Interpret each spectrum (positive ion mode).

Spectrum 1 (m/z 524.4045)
132.1008/7 = C6H14NO2+;
149.1314/7 = C11H17+;
154.1573/45 = C10H20N+;
167.1429/22 = C11H19O+;
199.1798/19 = C11H23N2O+;
200.1639/22 = C11H22NO2+;
227.1752/12;
245.1852/53;
246.1890/6;
252.2314/74 = C16H30NO+;
253.2346/12;
267.2425/33 = C16H31N2O+;
268.2454/7;
270.2424/43 = C16H32NO2+;
280.2262/43 = C17H30NO2+;
281.2296/9;
295.2376/14 = C17H31N2O2+;
298.2366/61 = C17H32NO3+;
299.2396/12;
313.2480/22 = C17H33N2O3+;
383.3253/32;
384.3299/6;
411.3206/43;
412.3232/9;
496.4088/100 = C28H54N3O4+ (CO lost);
497.4140/30;
498.4158/6;
524.4043/25 = precursor
What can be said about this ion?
[M+H]+ of Xefoampeptide E (C29H53N3O5); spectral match. CCCCCCCCC1CC(=O)NC(CC(C)C)C(=O)NC(CC(C)C)C(=O)NC(CC(C)C)C(=O)O1 A positional isomer or stereoisomer could give the same spectrum. Class: Peptidomimetics. It comes off at 11.8 min.

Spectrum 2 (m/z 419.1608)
99.0904/3 = C5H11N2+;
110.0699/3;
112.0752/2 = C6H10NO+;
116.0692/6 = C5H10NO2+;
120.0795/7 = C8H10N+;
127.1466/2 = C9H19+;
149.0221/46 = C8H5O3+;
150.0262/4;
195.1127/2;
212.1769/2;
217.1339/2;
229.1553/7;
245.1282/2;
289.0964/6;
290.1013/2;
367.2707/2;
401.1478/4 = C19H26N2NaO4S+ (H2O lost);
419.1604/100 = precursor
Which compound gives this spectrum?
Ion C19H28N2NaO5S+, likely [M+Na]+ of C19H28N2O5S; structure open. This ion alone may not settle the call. It comes off at 6.2 min.

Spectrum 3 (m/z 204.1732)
105.0685/6 = C8H9+ (C6H13N lost);
106.0636/20 = C7H8N+ (C7H14 lost);
110.0943/5 = C7H12N+ (C7H10 lost);
118.0637/100 = C8H8N+ (C6H14 lost);
119.0708/37;
120.0790/12 = C8H10N+ (C6H12 lost);
132.0800/8 = C9H10N+ (C5H12 lost);
134.0947/5 = C9H12N+ (C5H10 lost);
204.1749/62 = precursor
What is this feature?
Composition C14H22N+; not identified further. It comes off at 7.8 min.

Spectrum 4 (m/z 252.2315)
95.0839/6 = C7H11+;
108.0790/22 = C7H10N+;
120.0793/12 = C8H10N+;
121.0865/6;
122.0945/5 = C8H12N+;
194.1903/25 = C13H24N+ (C3H6O lost);
220.2058/100 = C15H26N+ (CH4O lost);
221.2088/17;
252.2318/26 = precursor
Annotation?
Composition C16H30NO+; not identified further. It comes off at 7.7 min.

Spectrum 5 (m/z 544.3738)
120.0790/100 = C8H10N+;
121.0827/10;
153.1263/33 = C10H17O+;
154.1578/6 = C10H20N+;
170.1534/6 = C10H20NO+;
188.1432/39 = C13H18N+;
199.1803/18 = C11H23N2O+;
200.1649/9;
234.1501/8;
245.1857/47;
246.1903/7;
272.2004/63 = C18H26NO+;
273.2032/11;
290.2113/33 = C18H28NO2+;
291.2126/11;
300.1963/35 = C19H26NO2+;
301.1985/8;
301.2269/21 = C19H29N2O+;
318.2055/44 = C19H28NO3+;
319.2088/5;
329.2227/12 = C20H29N2O2+;
347.2321/11 = C20H31N2O3+;
403.2955/28;
431.2895/26;
432.2909/5;
516.3776/66 = C30H50N3O4+ (CO lost);
517.3802/17;
544.3738/16 = precursor
Identity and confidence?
Ion C31H50N3O5+, likely [M+H]+ of C31H49N3O5; structure open. Likely class: Peptidomimetics. It comes off at 11.3 min.

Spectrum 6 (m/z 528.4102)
97.1000/9 = C7H13+;
99.1154/13 = C7H15+;
129.9870/6;
131.0693/9 = C6H11O3+;
132.9816/5;
133.0842/100 = C6H13O3+;
134.0905/7;
141.1619/25 = C10H21+;
161.1169/6 = C8H17O3+;
177.1123/69 = C8H17O4+;
185.1895/20 = C12H25O+;
225.0176/6;
229.2148/40 = C14H29O2+;
241.1702/5;
273.2414/14 = C16H33O3+;
309.1937/6;
339.1598/5;
371.1634/6;
371.2272/19 = C16H35O9+;
372.2331/6;
423.3328/6;
449.3134/5;
511.3817/46 = C26H55O9+ (NH3 lost);
512.3900/16;
513.3891/9;
525.3020/6;
526.3052/7;
528.4116/30 = precursor
What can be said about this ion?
Ion C26H58NO9+, likely [M+NH4]+ of C26H54O9; structure open. Likely class: Organooxygen compounds. It comes off at 10.3 min.
Candidates for C26H54O9 [M+NH4]+, with the chance of each: 0.53 CCCCCCCCCCOCCOCCOCCOCCOCCOCCOCCOCCO; 0.04 CC(C)CCCCCCCOCCOCCOCCOCCOCCOCCOCCOCCO; 0.43 something else

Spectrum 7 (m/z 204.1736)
96.0787/8 = C6H10N+;
98.0940/9 = C6H12N+;
105.0430/14;
105.0682/68 = C8H9+ (C6H13N lost);
106.0634/49 = C7H8N+ (C7H14 lost);
107.0711/12;
108.0797/7 = C7H10N+ (C7H12 lost);
110.0963/18 = C7H12N+ (C7H10 lost);
114.9666/5;
117.0884/5;
118.0641/14 = C8H8N+ (C6H14 lost);
120.0775/20;
121.0832/8;
122.0970/5 = C8H12N+ (C6H10 lost);
132.0787/13 = C9H10N+ (C5H12 lost);
133.0840/6;
134.0934/6 = C9H12N+ (C5H10 lost);
136.9433/5;
137.9605/5;
138.0366/5;
146.0597/7;
148.1115/7 = C10H14N+ (C4H8 lost);
149.1069/5;
159.0951/5;
160.0489/5;
176.1159/5;
191.1047/5;
204.1730/100 = precursor
Annotation?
Composition C14H22N+; not identified further. It comes off at 6.3 min.

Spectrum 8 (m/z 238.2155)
95.0833/10 = C7H11+;
98.0952/4 = C6H12N+;
103.0523/8 = C8H7+;
105.0679/100 = C8H9+;
108.0784/30 = C7H10N+;
120.0791/18 = C8H10N+;
121.0860/8;
122.0952/11 = C8H12N+;
180.1744/28 = C12H22N+ (C3H6O lost);
206.1901/81 = C14H24N+ (CH4O lost);
207.1937/13;
218.1896/17;
219.1928/4;
238.2159/21 = precursor
Identity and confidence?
Composition C15H28NO+; not identified further. It comes off at 7.1 min.

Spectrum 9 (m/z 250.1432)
95.0798/6;
97.0620/7;
104.1031/4;
105.0671/16 = C8H9+;
106.0693/5;
108.0773/4;
110.0575/5 = C6H8NO+;
117.0574/5;
120.0788/6 = C8H10N+;
121.0658/4;
125.0960/4 = C8H13O+;
132.1003/100 = C6H14NO2+;
133.1053/15;
136.0801/4;
139.0849/11;
142.9749/4;
158.0579/7;
175.0470/4;
192.9339/5;
194.9473/5;
204.1371/15 = C13H18NO+ (CH2O2 lost);
205.0784/5;
208.1999/4;
213.0848/5;
224.1780/5;
225.9961/5;
227.1527/4;
232.2054/4
Identity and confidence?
Composition C14H20NO3+; not identified further. It comes off at 6.5 min.

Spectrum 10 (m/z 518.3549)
140.0664/1;
154.0817/1;
157.0818/1 = C6H14NaO3+;
238.2144/1;
239.2201/1;
257.2275/1;
306.2035/5;
307.2071/2;
356.2999/1 = C21H39N3Na+;
359.2703/1;
373.2829/1;
374.2870/1 = C20H40NO5+;
385.1765/1;
397.1332/1;
404.2862/1;
405.2709/9;
406.2748/2;
413.1411/1;
419.2868/18;
420.2917/3;
421.2900/2;
456.1685/1;
469.3825/1;
470.3851/1;
497.3773/1;
518.3554/100 = precursor
What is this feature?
Ion C27H49N3NaO5+, likely [M+Na]+ of C27H49N3O5; structure open. Likely class: Carboxylic acids and derivatives. It comes off at 11.0 min.

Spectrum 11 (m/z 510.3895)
132.1010/15 = C6H14NO2+;
133.0856/15;
153.1256/41 = C10H17O+;
154.1575/61 = C10H20N+;
170.1549/9;
199.1797/14 = C11H23N2O+;
200.1635/21 = C11H22NO2+;
238.2161/100 = C15H28NO+;
239.2186/17;
245.1857/47;
252.2304/8 = C16H30NO+;
256.2266/60 = C15H30NO2+;
266.2108/54 = C16H28NO2+;
267.2157/8;
267.2426/28 = C16H31N2O+;
270.2430/8 = C16H32NO2+;
284.2213/64 = C16H30NO3+;
285.2254/10;
295.2365/18 = C17H31N2O2+;
313.2477/23 = C17H33N2O3+;
327.1984/13;
369.3110/46;
370.3139/11;
397.3047/37;
398.3075/15;
482.3947/78 = C27H52N3O4+ (CO lost);
483.3984/26;
510.3907/12 = precursor
Which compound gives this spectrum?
Ion C28H52N3O5+, likely [M+H]+ of C28H51N3O5; structure open. Likely class: Peptidomimetics. It comes off at 11.3 min.

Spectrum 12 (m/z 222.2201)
95.0700/4;
96.0786/5 = C6H10N+;
97.0864/2;
108.0788/20 = C7H10N+;
110.0946/44 = C7H12N+;
111.0980/3;
122.0949/11 = C8H12N+;
123.1022/21;
124.1100/8 = C8H14N+ (C7H14 lost);
136.1112/5 = C9H14N+ (C6H14 lost);
149.0225/8;
220.2042/2;
222.2211/100 = precursor
Identity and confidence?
Ion C15H28N+, likely [M+H]+ of C15H27N; structure open. It comes off at 7.8 min.
Candidates for C15H27N [M+H]+, with the chance of each: 0.13 CCCCCCCCC=CC1=NCCCC1 (in silico); 0.87 something else

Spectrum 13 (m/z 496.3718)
140.1426/12 = C9H18N+;
153.1259/42 = C10H17O+;
154.1580/15 = C10H20N+;
170.1542/8 = C10H20NO+;
185.1642/18 = C10H21N2O+;
186.1503/7;
200.1647/9;
213.1575/7 = C11H21N2O2+;
231.1696/36;
238.2158/80 = C15H28NO+;
239.2181/9;
253.2279/28 = C15H29N2O+;
254.2297/10;
256.2274/40 = C15H30NO2+;
257.2289/11;
266.2110/57 = C16H28NO2+;
281.2206/11 = C16H29N2O2+;
284.2217/63 = C16H30NO3+;
285.2255/15;
299.2327/14 = C16H31N2O3+;
355.2961/7;
369.3105/34;
370.3145/8;
383.2899/37;
397.3049/15;
468.3797/100 = C26H50N3O4+ (CO lost);
469.3817/23;
496.3746/15 = precursor
Identity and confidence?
Neutral formula C27H49N3O5 ([M+H]+); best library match Xefoampeptide B, SMILES O=C1NC(CC(C)C)C(=O)NC(C(C)C)C(=O)OC(CCCCCCC)CC(=O)NC1CC(C)C. Regioisomers cannot be ruled out by MS2. (Peptidomimetics). It comes off at 11.0 min.

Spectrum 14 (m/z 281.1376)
96.0794/7;
97.0996/4 = C7H13+;
99.0430/5 = C5H7O2+;
105.0670/16 = C8H9+;
106.0714/6;
107.0841/100 = C8H11+;
108.0862/8;
111.0420/9 = C6H7O2+;
119.0586/8;
119.0847/7 = C9H11+;
123.1155/5 = C9H15+;
133.0643/8 = C9H9O+;
135.0791/48 = C9H11O+;
136.0825/7;
144.9546/5;
145.0941/6;
149.0261/7;
156.1368/6;
191.0854/7 = C15H11+ (H10O5 lost);
193.0102/7;
201.0456/6;
209.0121/6;
212.0148/5;
220.0850/5;
225.0897/5;
227.0159/4;
238.2490/4;
279.0901/6
Identity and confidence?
Composition C15H21O5+; not identified further. It comes off at 8.8 min.
Candidates, with the chance of each: 0.06 C=CC1=CC=C(C2OCC3OC(O)CC(O)C3O2)CC1 as [M+H]+; 0.04 Cc1ccc(C2OC(CO)C(O)C(C(O)CO)O2)cc1C as [M+H-H2O]+; 0.90 something else

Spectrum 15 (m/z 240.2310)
95.0839/8 = C7H11+;
96.0789/7 = C6H10N+;
97.0866/5;
98.0945/45 = C6H12N+;
99.0980/5;
103.0528/8;
105.0681/100 = C8H9+;
106.0708/10;
110.0949/11 = C7H12N+;
111.1155/28 = C8H15+;
122.0954/6 = C8H12N+;
143.1418/14 = C9H19O+ (C6H11N lost);
208.2056/36 = C14H26N+ (CH4O lost);
209.2093/8;
218.1881/5;
224.2367/81;
225.2407/12;
240.2313/20 = precursor
Annotation?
Composition C15H30NO+; not identified further. It comes off at 7.3 min.

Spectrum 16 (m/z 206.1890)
98.0601/6;
98.9732/4;
103.0527/6 = C8H7+;
105.0689/10 = C8H9+;
106.0633/29 = C7H8N+;
107.0700/5;
108.0788/92 = C7H10N+ (C7H14 lost);
109.0815/9;
115.0529/8;
118.0629/9;
120.0792/93 = C8H10N+ (C6H14 lost);
121.0855/16;
122.0956/12 = C8H12N+ (C6H12 lost);
139.0502/4;
140.0463/6;
168.0707/4;
169.0763/37;
191.0708/4;
192.0692/7;
193.0761/29;
206.1905/100 = precursor
Annotation?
Composition C14H24N+; not identified further. It comes off at 7.1 min.

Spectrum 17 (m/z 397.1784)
102.0355/14 = C4H8NS+;
110.0691/11;
114.0357/10 = C5H8NS+;
116.0687/9 = C5H10NO2+;
120.0466/9 = C4H10NOS+;
120.0790/21 = C8H10N+;
130.0484/5 = C5H8NO3+;
132.0471/20 = C5H10NOS+;
148.0747/19 = C9H10NO+;
149.0726/69 = C5H13N2OS+;
150.0764/6;
159.0581/9 = C6H11N2OS+;
166.0627/10 = C12H8N+;
190.0862/100;
191.0901/8;
196.0780/8 = C10H14NOS+;
212.1277/26 = C11H18NO3+;
229.1554/11 = C16H21O+;
244.1274/9;
251.1492/16;
261.1273/7 = C16H21OS+;
267.1155/79;
268.1182/14;
269.1132/7;
325.2115/6 = C17H29N2O4+ (C2OS lost);
379.1671/41 = C19H27N2O4S+ (H2O lost);
380.1707/10;
381.1708/6
Annotation?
Ion C19H29N2O5S+, likely [M+H]+ of C19H28N2O5S; structure open. It comes off at 6.2 min.
Candidates for C19H28N2O5S [M+H]+, with the chance of each: 0.21 CC(C)(CO)C(O)C(=O)NCCC(=O)NCCSC(=O)Cc1ccccc1 (in silico); 0.79 something else

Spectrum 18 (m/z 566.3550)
120.0791/1 = C8H10N+;
133.0656/2;
154.0825/2;
262.1205/3;
273.2072/1;
300.1956/1 = C19H26NO2+;
301.2003/1 = C16H29O5+;
322.1786/1 = C21H24NO2+;
325.2346/1;
340.1877/10;
341.1887/3;
407.2666/2;
453.2721/23;
454.2747/7;
455.2745/1;
517.3840/1;
518.3823/1;
545.3792/1;
566.3552/100
Annotation?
Ion C31H49N3NaO5+, likely [M+Na]+ of C31H49N3O5; structure open. Likely class: Peptidomimetics. This ion alone may not settle the call. It comes off at 11.4 min.

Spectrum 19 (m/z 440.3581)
96.0780/4;
97.9667/6;
117.0906/4 = C6H13O2+;
128.1060/6;
133.0845/100 = C6H13O3+;
134.0893/7;
141.1627/6 = C10H21+;
177.1116/39 = C8H17O4+;
180.9812/11;
185.1891/16 = C12H25O+;
186.1940/8;
195.1203/9 = C8H19O5+;
218.1878/4 = C15H24N+;
221.1358/5 = C10H21O5+;
229.2141/13 = C14H29O2+;
232.0746/5;
238.2150/6 = C15H28NO+;
239.1478/7 = C10H23O6+;
264.2310/4;
283.1766/20;
284.1774/4;
371.1638/12;
372.1647/7;
379.3005/7 = C20H43O6+ (C2H7NO lost);
423.3292/17 = C22H47O7+ (NH3 lost);
424.3355/8;
437.3899/4;
438.3924/5
Annotation?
Ion C22H50NO7+, likely [M+NH4]+ of C22H46O7; structure open. Likely class: Organooxygen compounds. It comes off at 10.3 min.
Candidates for C22H46O7 [M+NH4]+, with the chance of each: 0.48 CCCCCCCCCCOCCOCCOCCOCCOCCOCCO; 0.05 CC(C)CCCCCCCOCCOCCOCCOCCOCCOCCO; 0.47 something else

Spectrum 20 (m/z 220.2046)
96.0793/9 = C6H10N+;
105.0682/5 = C8H9+;
106.0633/15 = C7H8N+;
107.0703/4;
108.0791/69 = C7H10N+;
109.0814/4;
118.0644/7;
120.0793/63 = C8H10N+;
121.0861/16;
122.0948/8 = C8H12N+ (C7H14 lost);
134.0944/5 = C9H12N+ (C6H14 lost);
152.1425/4 = C10H18N+ (C5H8 lost);
218.1906/3;
220.2055/100 = precursor
Identity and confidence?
Composition C15H26N+; not identified further. It comes off at 7.7 min.

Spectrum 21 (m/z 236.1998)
98.0945/42 = C6H12N+;
105.0681/5 = C8H9+;
106.0634/21 = C7H8N+;
110.0946/4 = C7H12N+;
118.0636/8 = C8H8N+;
120.0792/12 = C8H10N+;
132.0792/4;
134.0952/7 = C9H12N+;
148.1108/6 = C10H14N+ (C5H12O lost);
162.1274/6 = C11H16N+ (C4H10O lost);
218.1900/100 = C15H24N+ (H2O lost);
219.1933/14;
222.2212/27
Identity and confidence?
Ion C15H26NO+, likely [M+H]+ of C15H25NO; structure open. It comes off at 6.9 min.

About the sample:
Organism: Xenorhabdus
Instrument: impact
Preparation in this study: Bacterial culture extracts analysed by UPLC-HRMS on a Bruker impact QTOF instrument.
Study: Xenorhabdus Photorhabdus GoetheUni
MassIVE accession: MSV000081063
